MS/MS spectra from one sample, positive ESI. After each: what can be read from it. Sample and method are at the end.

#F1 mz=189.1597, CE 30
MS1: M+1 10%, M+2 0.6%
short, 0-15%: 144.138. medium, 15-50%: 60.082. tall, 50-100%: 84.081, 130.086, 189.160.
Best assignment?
The ion is C9H21N2O2+. Class: Carboxylic acids and derivatives. (p = 1.00). RT 1223 s.
Annotated peaks: 189.160: C9H21N2O2+ (precursor); 130.086: C6H12NO2+ loss of C3H9N; 84.081: C5H10N+ loss of C4H11NO2; 60.082: C3H10N+ loss of C6H11NO2

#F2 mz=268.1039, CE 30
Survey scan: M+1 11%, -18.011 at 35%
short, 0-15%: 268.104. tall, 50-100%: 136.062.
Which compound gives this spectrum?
The ion is C10H14N5O4+. (p = 0.92). RT 1223 s.
Possible structures for C10H13N5O4 [M+H]+ (probability): 2-(hydroxymethyl)-5-(2-imino-1H-purin-9-yl)oxolane-3,4-diol, N=c1nc2c(c[nH]1)ncn2C1OC(CO)C(O)C1O: 0.11; Adenosine, Nc1ncnc2c1ncn2C1OC(CO)C(O)C1O: 0.08; Nc1nncc2c1ncn2C1OC(CO)C(O)C1O: 0.05; something else: 0.76
Annotated peaks: 268.104: C10H14N5O4+ (precursor); 136.062: C5H6N5+ loss of C5H8O4

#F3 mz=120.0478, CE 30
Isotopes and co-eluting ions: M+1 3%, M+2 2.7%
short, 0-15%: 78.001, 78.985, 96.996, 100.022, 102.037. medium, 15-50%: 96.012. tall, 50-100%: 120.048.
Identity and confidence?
No confident match or formula. RT 1221 s.

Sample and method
Organism or sample type: Mus musculus
Instrument: Thermo Q Exactive HF-X Orbitrap
Study design: Liver-specific Pptc7 knockout (AAV8-Cre in Pptc7-flox mice) was compared with control vector mice under fed or 18 h fasting conditions. The study profiles liver metabolites to explore metabolic changes from Pptc7 loss. All knockout samples are fasted and all wild-type samples are fed.
Method: HILIC positive mode
Genotype: wild type
Material: Liver
Treatment: fed (control)
Extract: acetonitrile/methanol/water 4/4/2
Dataset: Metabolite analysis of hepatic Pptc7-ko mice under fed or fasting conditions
